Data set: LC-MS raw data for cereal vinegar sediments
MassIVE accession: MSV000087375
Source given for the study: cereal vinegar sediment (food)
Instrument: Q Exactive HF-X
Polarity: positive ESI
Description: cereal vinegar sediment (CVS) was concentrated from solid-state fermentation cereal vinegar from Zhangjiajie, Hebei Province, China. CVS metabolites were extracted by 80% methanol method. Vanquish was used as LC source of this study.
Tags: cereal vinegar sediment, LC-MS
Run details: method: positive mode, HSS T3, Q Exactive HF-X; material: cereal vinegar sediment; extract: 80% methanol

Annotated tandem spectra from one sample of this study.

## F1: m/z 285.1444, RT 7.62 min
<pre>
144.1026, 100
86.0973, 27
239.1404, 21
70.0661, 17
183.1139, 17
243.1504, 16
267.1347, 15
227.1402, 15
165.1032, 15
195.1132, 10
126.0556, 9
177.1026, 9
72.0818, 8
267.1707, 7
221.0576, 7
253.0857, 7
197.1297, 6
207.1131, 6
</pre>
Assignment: Tentative composition C13H21N2O5+.
Peaks:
  267.1347 C13H19N2O4+ (H2O lost)
  239.1404 C12H19N2O3+ (CH2O2 lost)
  227.1402 C11H19N2O3+ (C2H2O2 lost)
  207.1131 C11H15N2O2+ (C2H6O3 lost)
  197.1297 C10H17N2O2+ (C3H4O3 lost)
  195.1132 C10H15N2O2+ (C3H6O3 lost)
  183.1139 C9H15N2O2+ (C4H6O3 lost)
  177.1026 C10H13N2O+ (C3H8O4 lost)
  165.1032 C9H13N2O+ (C4H8O4 lost)
  144.1026 C7H14NO2+ (C6H7NO3 lost)
  126.0556 C6H8NO2+ (C7H13NO3 lost)
  86.0973 C5H12N+ (C8H9NO5 lost)
  72.0818 C4H10N+
  70.0661 C4H8N+

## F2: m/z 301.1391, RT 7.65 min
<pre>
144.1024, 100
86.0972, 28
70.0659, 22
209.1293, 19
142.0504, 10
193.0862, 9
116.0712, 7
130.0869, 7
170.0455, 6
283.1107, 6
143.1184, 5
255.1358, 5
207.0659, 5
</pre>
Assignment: Ion formula C13H21N2O6+; adduct and structure open. Another ion of the same compound would help confirm this.
Peaks:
  255.1358 C12H19N2O4+ (CH2O2 lost)
  209.1293 C11H17N2O2+ (C2H4O4 lost)
  207.0659 C11H11O4+ (C2H10N2O2 lost)
  193.0862 C11H13O3+ (C2H8N2O3 lost)
  170.0455 C7H8NO4+ (C6H13NO2 lost)
  144.1024 C7H14NO2+ (C6H7NO4 lost)
  143.1184 C7H15N2O+ (C6H6O5 lost)
  142.0504 C6H8NO3+ (C7H13NO3 lost)
  130.0869 C6H12NO2+ (C7H9NO4 lost)
  116.0712 C5H10NO2+ (C8H11NO4 lost)
  86.0972 C5H12N+
  70.0659 C4H8N+

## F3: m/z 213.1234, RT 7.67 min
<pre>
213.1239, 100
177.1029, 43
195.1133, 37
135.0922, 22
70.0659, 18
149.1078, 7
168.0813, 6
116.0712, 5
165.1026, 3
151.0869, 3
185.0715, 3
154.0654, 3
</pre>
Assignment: Ion formula C10H17N2O3+; adduct and structure open. May be an in-source fragment.
Peaks:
  213.1239 C10H17N2O3+ (precursor)
  195.1133 C10H15N2O2+ (H2O lost)
  177.1029 C10H13N2O+ (2 H2O lost)
  165.1026 C9H13N2O+ (CH4O2 lost)
  151.0869 C8H11N2O+ (C2H6O2 lost)
  149.1078 C9H13N2+ (CH2O2 + H2O lost)
  135.0922 C8H11N2+ (C2H6O3 lost)
  116.0712 C5H10NO2+ (C5H7NO lost)
  70.0659 C4H8N+ (C6H9NO3 lost)

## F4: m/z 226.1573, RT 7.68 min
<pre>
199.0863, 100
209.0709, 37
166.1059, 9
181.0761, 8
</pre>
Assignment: No annotation.

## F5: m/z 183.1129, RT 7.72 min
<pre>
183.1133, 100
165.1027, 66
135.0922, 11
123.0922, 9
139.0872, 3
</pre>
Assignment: Ion formula C9H15N2O2+; adduct and structure open.
Peaks:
  183.1133 C9H15N2O2+ (precursor)
  165.1027 C9H13N2O+ (H2O lost)
  139.0872 C7H11N2O+ (C2H4O lost)
  135.0922 C8H11N2+ (CH4O2 lost)
  123.0922 C7H11N2+ (C2H4O2 lost)

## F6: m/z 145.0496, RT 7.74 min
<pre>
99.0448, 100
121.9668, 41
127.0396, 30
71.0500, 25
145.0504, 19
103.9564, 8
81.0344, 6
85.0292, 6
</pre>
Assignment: Ion formula C6H9O4+; adduct and structure open.
Peaks:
  145.0504 C6H9O4+ (precursor)
  127.0396 C6H7O3+ (H2O lost)
  99.0448 C5H7O2+ (CH2O2 lost)
  85.0292 C4H5O2+ (C2H4O2 lost)
  81.0344 C5H5O+ (CH2O2 + H2O lost)
  71.0500 C4H7O+ (C2H2O3 lost)

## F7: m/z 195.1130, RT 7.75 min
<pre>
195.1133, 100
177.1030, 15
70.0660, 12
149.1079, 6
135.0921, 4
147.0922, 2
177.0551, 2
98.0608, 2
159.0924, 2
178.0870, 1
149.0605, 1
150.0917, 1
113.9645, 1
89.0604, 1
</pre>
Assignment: Ion formula C10H15N2O2+; adduct and structure open.
Peaks:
  195.1133 C10H15N2O2+ (precursor)
  178.0870 C10H12NO2+ (NH3 lost)
  177.1030 C10H13N2O+ (H2O lost)
  159.0924 C10H11N2+ (2 H2O lost)
  150.0917 C9H12NO+ (CH3NO lost)
  149.1079 C9H13N2+ (CH2O2 lost)
  149.0605 C9H9O2+ (CH6N2 lost)
  147.0922 C9H11N2+ (CH4O2 lost)
  135.0921 C8H11N2+ (C2H4O2 lost)
  98.0608 C5H8NO+ (C5H7NO lost)
  70.0660 C4H8N+ (C6H7NO2 lost)

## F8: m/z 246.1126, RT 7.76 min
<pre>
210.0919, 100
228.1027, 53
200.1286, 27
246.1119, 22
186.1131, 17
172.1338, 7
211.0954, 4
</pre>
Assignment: Tentative composition C14H16NO3+.
Peaks:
  246.1119 C14H16NO3+ (precursor)
  228.1027 C14H14NO2+ (H2O lost)
  210.0919 C14H12NO+ (2 H2O lost)
